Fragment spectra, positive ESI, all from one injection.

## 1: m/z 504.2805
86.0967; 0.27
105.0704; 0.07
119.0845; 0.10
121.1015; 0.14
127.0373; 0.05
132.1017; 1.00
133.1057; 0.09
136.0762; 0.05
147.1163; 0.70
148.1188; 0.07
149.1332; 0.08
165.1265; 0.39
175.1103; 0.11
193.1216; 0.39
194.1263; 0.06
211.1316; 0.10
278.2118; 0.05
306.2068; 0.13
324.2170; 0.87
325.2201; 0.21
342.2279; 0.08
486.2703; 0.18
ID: Ion formula C24H42NO10+; adduct and structure open. Estimated probability 0.97. RT 3.8 min.
Fragment ions: 86.0967 C5H12N+; 105.0704 C8H9+; 119.0845 C9H11+; 121.1015 C9H13+; 132.1017 C6H14NO2+; 136.0762 C8H10NO+; 147.1163 C11H15+; 149.1332 C11H17+; 165.1265 C11H17O+; 193.1216 C12H17O2+; 211.1316 C12H19O3+; 278.2118 C17H28NO2+; 306.2068 C18H28NO3+; 324.2170 C18H30NO4+; 342.2279 C18H32NO5+; 486.2703 C24H40NO9+ (H2O lost)

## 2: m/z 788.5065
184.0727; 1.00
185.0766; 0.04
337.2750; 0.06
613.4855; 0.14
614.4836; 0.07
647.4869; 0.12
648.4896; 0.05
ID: Ion formula C41H75NO11P+; adduct and structure open. Class: Glycerophospholipids. Estimated probability 0.91. RT 8.7 min.
Fragment ions: 184.0727 C5H15NO4P+; 647.4869 C39H67O7+

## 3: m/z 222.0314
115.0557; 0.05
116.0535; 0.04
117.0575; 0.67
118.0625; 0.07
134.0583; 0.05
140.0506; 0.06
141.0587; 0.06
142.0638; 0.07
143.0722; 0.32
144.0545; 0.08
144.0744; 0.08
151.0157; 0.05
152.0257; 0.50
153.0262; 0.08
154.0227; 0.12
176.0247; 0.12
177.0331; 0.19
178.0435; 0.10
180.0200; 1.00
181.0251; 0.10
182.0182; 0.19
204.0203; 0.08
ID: Ion formula C11H9ClNO2+; adduct and structure open. This ion alone may not settle the call. Estimated probability 0.98. RT 3.1 min.
Fragment ions: 117.0575 C8H7N+•; 143.0722 C10H9N+•; 152.0257 C8H7ClN+ (C3H2O2 lost); 176.0247 C10H7ClN+ (CH2O2 lost); 177.0331 C10H8ClN+•; 180.0200 C9H7ClNO+ (C2H2O lost); 204.0203 C11H7ClNO+ (H2O lost)

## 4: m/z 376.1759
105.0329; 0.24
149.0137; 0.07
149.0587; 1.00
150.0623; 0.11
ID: Triethylene glycol dibenzoate, O=C(OCCOCCOCCOC(=O)c1ccccc1)c1ccccc1; C20H22O6, [M+NH4]+. No standard was run. Estimated probability 0.97. RT 6.6 min.
Ranked candidates for C20H22O6 [M+NH4]+: Triethylene glycol dibenzoate, O=C(OCCOCCOCCOC(=O)c1ccccc1)c1ccccc1, p=0.97; none of these, p=0.03
Fragment ions: 105.0329 C7H5O+ benzoyl; 149.0587 C9H9O2+

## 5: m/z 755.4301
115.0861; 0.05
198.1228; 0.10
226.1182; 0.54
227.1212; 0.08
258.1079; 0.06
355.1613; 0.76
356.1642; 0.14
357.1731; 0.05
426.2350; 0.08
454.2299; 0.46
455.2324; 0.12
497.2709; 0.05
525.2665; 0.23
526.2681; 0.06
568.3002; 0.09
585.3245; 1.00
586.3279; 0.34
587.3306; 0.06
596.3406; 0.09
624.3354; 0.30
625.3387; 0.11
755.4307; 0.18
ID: Likely formula C34H58N8O11 ([M+H]+, ion C34H59N8O11+). Estimated probability 0.91. RT 4.0 min.
Fragment ions: 115.0861 C5H11N2O+; 198.1228 C9H16N3O2+; 226.1182 C10H16N3O3+; 568.3002 C31H42N3O7+; 755.4307 C34H59N8O11+ precursor

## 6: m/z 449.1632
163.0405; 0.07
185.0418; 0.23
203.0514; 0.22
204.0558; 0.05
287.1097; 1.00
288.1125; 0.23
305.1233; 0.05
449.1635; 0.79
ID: Likely formula C17H30O12 ([M+Na]+, ion C17H30NaO12+). Estimated probability 0.98. RT 2.8 min.
Ranked candidates for C17H30O12 [M+Na]+: CC(C)CC(=O)OC1C(CO)OC(OC2(CO)OC(CO)C(O)C2O)C(O)C1O, p=0.04; CC(C)CC(=O)OC1C(OC2(CO)OC(CO)C(O)C2O)OC(CO)C(O)C1O, p=0.03; beta-Fructofuranosyl 4-O-(2-methylbutanoyl)-glucopyranoside, CCC(C)C(=O)OC1C(CO)OC(OC2(CO)OC(CO)C(O)C2O)C(O)C1O, p=0.03; none of these, p=0.90
Fragment ions: 185.0418 C6H10NaO5+; 203.0514 C6H12NaO6+; 287.1097 C11H20NaO7+; 305.1233 C13H21O8+; 449.1635 C17H30NaO12+ precursor

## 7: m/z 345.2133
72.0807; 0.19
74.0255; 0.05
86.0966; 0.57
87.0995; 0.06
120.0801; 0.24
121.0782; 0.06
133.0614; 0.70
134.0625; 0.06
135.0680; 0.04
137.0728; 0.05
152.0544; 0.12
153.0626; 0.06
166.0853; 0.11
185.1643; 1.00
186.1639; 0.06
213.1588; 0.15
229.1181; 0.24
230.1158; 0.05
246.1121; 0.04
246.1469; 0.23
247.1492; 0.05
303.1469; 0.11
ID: Likely formula C15H28N4O5 ([M+H]+, ion C15H29N4O5+). Class: Polypeptides. Estimated probability 0.96. RT 0.4 min.
Ranked candidates for C15H28N4O5 [M+H]+: Val-Leu-Asn, CC(C)CC(NC(=O)C(N)C(C)C)C(=O)NC(CC(N)=O)C(=O)O, p=0.21; Val-Ile-Asn, CCC(C)C(NC(=O)C(N)C(C)C)C(=O)NC(CC(N)=O)C(=O)O, p=0.08; none of these, p=0.71
Fragment ions: 72.0807 C4H10N+; 86.0966 C5H12N+; 120.0801 C8H10N+; 133.0614 C4H9N2O3+; 152.0544 C4H10NO5+; 166.0853 C9H12NO2+; 185.1643 C10H21N2O+; 213.1588 C11H21N2O2+; 229.1181 C10H17N2O4+

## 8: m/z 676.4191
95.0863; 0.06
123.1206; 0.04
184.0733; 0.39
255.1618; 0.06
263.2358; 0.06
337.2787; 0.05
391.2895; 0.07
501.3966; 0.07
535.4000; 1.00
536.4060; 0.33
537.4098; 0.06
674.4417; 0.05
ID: Ion formula C34H63NO10P+; adduct and structure open. Class: Glycerophospholipids. Estimated probability 0.96. RT 7.8 min.
Fragment ions: 95.0863 C7H11+; 184.0733 C5H15NO4P+; 263.2358 C18H31O+; 535.4000 C32H55O6+

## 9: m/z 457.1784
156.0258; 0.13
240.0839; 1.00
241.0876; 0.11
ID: Likely formula C9H15NO5 ([2M+Na]+, ion C18H30N2NaO10+). Class: Carboxylic acids and derivatives. This ion alone may not settle the call. Estimated probability 0.92. RT 1.1 min.
Fragment ions: 156.0258 C4H7NNaO4+; 240.0839 C9H15NNaO5+

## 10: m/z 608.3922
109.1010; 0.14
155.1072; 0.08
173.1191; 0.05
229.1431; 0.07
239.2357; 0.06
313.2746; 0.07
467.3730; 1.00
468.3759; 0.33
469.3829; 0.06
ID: Ion formula C30H59NO9P+; adduct and structure open. Class: Glycerophospholipids. Estimated probability 1.00. RT 8.0 min.
Fragment ions: 109.1010 C8H13+; 155.1072 C9H15O2+; 229.1431 C12H21O4+; 239.2357 C16H31O+; 313.2746 C19H37O3+; 467.3730 C28H51O5+

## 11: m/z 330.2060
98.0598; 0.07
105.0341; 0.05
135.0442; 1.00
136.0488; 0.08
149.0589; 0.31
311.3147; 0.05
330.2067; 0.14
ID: Ion formula C20H28NO3+; adduct and structure open. Class: Benzodioxoles. Estimated probability 1.00. RT 6.9 min.
Fragment ions: 98.0598 C5H8NO+; 105.0341 C7H5O+; 135.0442 C8H7O2+; 149.0589 C9H9O2+; 330.2067 C20H28NO3+ precursor

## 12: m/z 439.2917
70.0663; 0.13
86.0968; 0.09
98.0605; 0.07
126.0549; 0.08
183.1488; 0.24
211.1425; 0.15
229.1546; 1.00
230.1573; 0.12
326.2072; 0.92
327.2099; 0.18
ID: Likely formula C22H38N4O5 ([M+H]+, ion C22H39N4O5+). Class: Polypeptides. Estimated probability 1.00. RT 3.7 min.
Ranked candidates for C22H38N4O5 [M+H]+: CC(C)CC(N)C(=O)N1CCCC1C(=O)N1CCCC1C(=O)NC(CC(C)C)C(=O)O, p=0.13; CCC(C)C(N)C(=O)N1CCCC1C(=O)N1CCCC1C(=O)NC(CC(C)C)C(=O)O (in silico), p=0.06; CCC(C)C(N)C(=O)N1CCCC1C(=O)N1CCCC1C(=O)NC(C(=O)O)C(C)CC (in silico), p=0.05; CCC(C)C(NC(=O)C1CCCN1C(=O)C1CCCN1C(=O)C(N)CC(C)C)C(=O)O (in silico), p=0.04; none of these, p=0.72
Fragment ions: 86.0968 C5H12N+; 98.0605 C5H8NO+; 126.0549 C6H8NO2+; 183.1488 C10H19N2O+; 211.1425 C11H19N2O2+; 229.1546 C11H21N2O3+; 326.2072 C16H28N3O4+

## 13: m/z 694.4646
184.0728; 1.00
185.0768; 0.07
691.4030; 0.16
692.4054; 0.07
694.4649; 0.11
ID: Ion formula C35H69NO10P+; adduct and structure open. Class: Glycerophospholipids. Estimated probability 0.99. RT 8.0 min.
Fragment ions: 184.0728 C5H15NO4P+; 694.4649 C35H69NO10P+ precursor

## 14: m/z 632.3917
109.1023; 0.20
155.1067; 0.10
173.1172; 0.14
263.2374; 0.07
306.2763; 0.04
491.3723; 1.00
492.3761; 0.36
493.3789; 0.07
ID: Ion formula C32H59NO9P+; adduct and structure open. Class: Glycerophospholipids. Estimated probability 0.97. RT 7.7 min.
Fragment ions: 155.1067 C9H15O2+; 173.1172 C9H17O3+; 263.2374 C18H31O+; 491.3723 C30H51O5+

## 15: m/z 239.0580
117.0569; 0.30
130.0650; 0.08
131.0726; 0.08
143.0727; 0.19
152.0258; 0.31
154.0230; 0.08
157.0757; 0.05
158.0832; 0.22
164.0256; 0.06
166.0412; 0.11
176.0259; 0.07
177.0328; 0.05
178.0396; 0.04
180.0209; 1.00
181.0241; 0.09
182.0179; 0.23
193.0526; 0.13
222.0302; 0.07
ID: Likely formula C11H11ClN2O2 ([M+H]+, ion C11H12ClN2O2+). Estimated probability 1.00. RT 3.1 min.
Ranked candidates for C11H11ClN2O2 [M+H]+: NC(Cc1c[nH]c2cc(Cl)ccc12)C(=O)O, p=0.21; NC(Cc1c[nH]c2c(Cl)cccc12)C(=O)O, p=0.17; 2-amino-3-(4-chloro-1H-indol-3-yl)propanoic acid, NC(Cc1c[nH]c2cccc(Cl)c12)C(=O)O, p=0.10; 5-chloro-dl-tryptophan, NC(Cc1c[nH]c2ccc(Cl)cc12)C(=O)O, p=0.05; none of these, p=0.47
Fragment ions: 117.0569 C8H7N+•; 130.0650 C9H8N+; 143.0727 C10H9N+•; 152.0258 C8H7ClN+ (C3H5NO2 lost); 157.0757 C10H9N2+ (CH3ClO2 lost); 158.0832 C10H10N2+•; 164.0256 C9H7ClN+ (C2H5NO2 lost); 166.0412 C9H9ClN+ (C2H3NO2 lost); 176.0259 C10H7ClN+ (CH5NO2 lost); 180.0209 C9H7ClNO+ (C2H5NO lost); 193.0526 C10H10ClN2+ (CH2O2 lost); 222.0302 C11H9ClNO2+ (NH3 lost)

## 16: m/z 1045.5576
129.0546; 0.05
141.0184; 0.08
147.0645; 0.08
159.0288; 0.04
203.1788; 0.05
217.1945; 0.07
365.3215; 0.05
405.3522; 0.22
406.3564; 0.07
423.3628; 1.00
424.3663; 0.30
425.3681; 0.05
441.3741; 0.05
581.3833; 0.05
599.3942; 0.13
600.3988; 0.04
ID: Likely formula C52H84O21 ([M+H]+, ion C52H85O21+). Estimated probability 0.95. RT 5.7 min.
Ranked candidates for C52H84O21 [M+H]+: CC1OC(OC2C(OC3C(OC4CCC5(C)C(CCC6(C)C5CC=C5C7CC(C)(C)CC(OC8OCC(O)C(O)C8O)C7(C)CCC56C)C4(C)CO)OC(C(=O)O)C(O)C3O)OCC(O)C2O)C(O)C(O)C1O, p=0.18; none of these, p=0.82
Fragment ions: 129.0546 C6H9O3+; 141.0184 C6H5O4+; 147.0645 C6H11O4+; 159.0288 C6H7O5+; 203.1788 C15H23+; 217.1945 C16H25+; 365.3215 C27H41+; 405.3522 C30H45+; 423.3628 C30H47O+; 441.3741 C30H49O2+; 581.3833 C36H53O6+; 599.3942 C36H55O7+

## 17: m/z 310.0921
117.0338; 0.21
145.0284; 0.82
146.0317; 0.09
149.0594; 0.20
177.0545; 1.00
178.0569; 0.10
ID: Ion formula C14H16NO7+; adduct and structure open. Estimated probability 0.99. RT 3.1 min.
Fragment ions: 117.0338 C8H5O+; 145.0284 C9H5O2+; 149.0594 C9H9O2+; 177.0545 C10H9O3+

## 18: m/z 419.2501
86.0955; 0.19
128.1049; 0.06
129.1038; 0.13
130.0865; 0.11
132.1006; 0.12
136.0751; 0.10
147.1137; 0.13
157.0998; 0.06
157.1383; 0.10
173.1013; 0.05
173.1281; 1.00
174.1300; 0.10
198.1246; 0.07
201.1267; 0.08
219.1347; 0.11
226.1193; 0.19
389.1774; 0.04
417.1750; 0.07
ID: Likely formula C18H34N4O7 ([M+H]+, ion C18H35N4O7+). Class: Polypeptides. Estimated probability 0.92. RT 3.6 min.
Ranked candidates for C18H34N4O7 [M+H]+: CC(C)CC(NC(=O)C(CO)NC(=O)C(CC(C)C)NC(=O)C(N)CO)C(=O)O (in silico), p=0.04; CCC(C)C(NC(=O)C(N)CO)C(=O)NC(CO)C(=O)NC(CC(C)C)C(=O)O (in silico), p=0.03; CCC(C)C(NC(=O)C(CO)NC(=O)C(NC(=O)C(N)CO)C(C)CC)C(=O)O (in silico), p=0.03; none of these, p=0.90
Fragment ions: 86.0955 C5H12N+; 130.0865 C6H12NO2+; 136.0751 C8H10NO+; 173.1281 C8H17N2O2+; 201.1267 C14H17O+; 219.1347 C9H19N2O4+

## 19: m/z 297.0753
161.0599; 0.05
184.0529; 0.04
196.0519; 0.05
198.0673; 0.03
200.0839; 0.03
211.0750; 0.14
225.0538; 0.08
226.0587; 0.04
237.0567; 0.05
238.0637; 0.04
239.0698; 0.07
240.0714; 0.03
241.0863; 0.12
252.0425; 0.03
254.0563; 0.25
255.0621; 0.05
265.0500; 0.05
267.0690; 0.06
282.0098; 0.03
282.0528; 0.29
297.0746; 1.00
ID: Ion formula C17H13O5+; adduct and structure open. Class: Isoflavonoids. Estimated probability 1.00. RT 5.4 min.
Fragment ions: 161.0599 C10H9O2+; 196.0519 C13H8O2+•; 198.0673 C13H10O2+•; 211.0750 C14H11O2+ (C3H2O3 lost); 225.0538 C14H9O3+ (C3H4O2 lost); 239.0698 C15H11O3+ (C2H2O2 lost); 241.0863 C15H13O3+ (C2O2 lost); 252.0425 C15H8O4+•; 254.0563 C15H10O4+•; 265.0500 C16H9O4+ (CH4O lost); 282.0528 C16H10O5+•; 297.0746 C17H13O5+ precursor

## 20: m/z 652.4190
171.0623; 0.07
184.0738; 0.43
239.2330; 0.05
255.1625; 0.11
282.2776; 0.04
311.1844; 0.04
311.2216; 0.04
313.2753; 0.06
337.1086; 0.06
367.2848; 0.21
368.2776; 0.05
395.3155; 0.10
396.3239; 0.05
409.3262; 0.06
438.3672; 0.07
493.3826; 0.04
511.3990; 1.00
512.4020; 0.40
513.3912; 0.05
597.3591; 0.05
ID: Ion formula C32H63NO10P+; adduct and structure open. Estimated probability 0.93. RT 8.1 min.
Fragment ions: 184.0738 C5H15NO4P+; 255.1625 C17H21NO+•; 282.2776 C18H36NO+; 311.1844 C17H27O5+; 311.2216 C18H31O4+; 367.2848 C22H39O4+; 368.2776 C21H38NO4+; 395.3155 C24H43O4+; 396.3239 C20H47NO4P+; 438.3672 C23H53NO4P+; 511.3990 C30H55O6+; 513.3912 C26H58O7P+

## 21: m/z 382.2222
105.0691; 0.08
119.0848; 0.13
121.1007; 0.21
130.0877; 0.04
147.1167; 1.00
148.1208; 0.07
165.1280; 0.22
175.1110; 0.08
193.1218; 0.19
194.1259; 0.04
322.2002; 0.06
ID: Ion formula C20H32NO6+; adduct and structure open. Estimated probability 0.99. RT 4.4 min.
Fragment ions: 105.0691 C8H9+; 119.0848 C9H11+; 121.1007 C9H13+; 147.1167 C11H15+; 165.1280 C11H17O+; 175.1110 C12H15O+; 193.1218 C12H17O2+; 322.2002 C18H28NO4+ (C2H4O2 lost)

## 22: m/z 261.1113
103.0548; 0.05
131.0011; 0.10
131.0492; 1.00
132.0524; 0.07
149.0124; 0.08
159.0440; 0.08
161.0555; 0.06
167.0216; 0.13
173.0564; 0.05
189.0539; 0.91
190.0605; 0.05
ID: Ion formula C15H17O4+; adduct and structure open. Class: Coumarins and derivatives. Estimated probability 1.00. RT 5.2 min.
Fragment ions: 103.0548 C8H7+; 131.0492 C9H7O+; 159.0440 C10H7O2+; 189.0539 C11H9O3+ (C4H8O lost)

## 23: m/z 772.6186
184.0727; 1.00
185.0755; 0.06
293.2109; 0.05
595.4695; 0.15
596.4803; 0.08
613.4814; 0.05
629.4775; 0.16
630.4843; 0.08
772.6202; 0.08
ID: [M+H]+ of PC O-36:2, C44H86NO7P (rule-based lipid annotation). RT 8.8 min.
Fragment ions: 184.0727 C5H15NO4P+; 293.2109 C18H29O3+; 595.4695 C32H68O7P+; 596.4803 C35H67NO4P+; 630.4843 C35H69NO6P+; 772.6202 C44H87NO7P+ precursor

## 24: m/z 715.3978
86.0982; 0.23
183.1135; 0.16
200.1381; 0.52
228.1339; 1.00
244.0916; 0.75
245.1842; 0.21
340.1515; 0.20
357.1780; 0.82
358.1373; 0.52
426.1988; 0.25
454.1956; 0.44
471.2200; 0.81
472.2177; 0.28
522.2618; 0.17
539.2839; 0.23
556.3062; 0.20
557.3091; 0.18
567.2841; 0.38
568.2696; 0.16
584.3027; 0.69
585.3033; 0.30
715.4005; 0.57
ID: Likely formula C31H54N8O11 ([M+H]+, ion C31H55N8O11+). Estimated probability 0.98. RT 3.9 min.
Fragment ions: 200.1381 C9H18N3O2+; 228.1339 C10H18N3O3+; 244.0916 C9H14N3O5+; 454.1956 C21H30N2O9+•; 472.2177 C22H34NO10+; 556.3062 C24H42N7O8+; 557.3091 C28H41N6O6+; 568.2696 C24H38N7O9+; 715.4005 C31H55N8O11+ precursor

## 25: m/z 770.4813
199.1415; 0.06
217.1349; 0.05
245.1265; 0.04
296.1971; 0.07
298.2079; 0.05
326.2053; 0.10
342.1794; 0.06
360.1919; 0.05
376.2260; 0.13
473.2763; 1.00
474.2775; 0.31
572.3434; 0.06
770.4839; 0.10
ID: Likely formula C40H63N7O8 ([M+H]+, ion C40H64N7O8+). Class: Polypeptides. Estimated probability 0.95. RT 4.8 min.
Ranked candidates for C40H63N7O8 [M+H]+: CC(C)CC(NC(=O)C(Cc1ccccc1)NC(=O)C1CCCN1C(=O)C1CCCN1C(=O)C(NC(=O)C(NC(=O)C(N)C(C)C)C(C)C)C(C)C)C(=O)O (in silico), p=0.15; none of these, p=0.85
Fragment ions: 296.1971 C15H26N3O3+; 298.2079 C10H28N5O5+; 342.1794 C19H24N3O3+; 376.2260 C25H30NO2+; 572.3434 C30H46N5O6+; 770.4839 C40H64N7O8+ precursor

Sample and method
Source given for the study: food metagenome
Acquired on: maXis
Study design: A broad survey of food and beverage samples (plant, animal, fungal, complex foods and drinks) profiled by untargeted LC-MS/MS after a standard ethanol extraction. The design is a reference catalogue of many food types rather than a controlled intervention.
This injection: setting: solid material, frozen; material: Peas_green_cooked_NS_as_to_form_NS_as_to_fat_added_in_cooking; food category: food_source_plant; method: C18 reverse phase UHPLC, ESI positive, Bruker maXis impact HD; extract: ethanol-water (19:1)
Study: GFOP - Food - Beverage - Data set 1
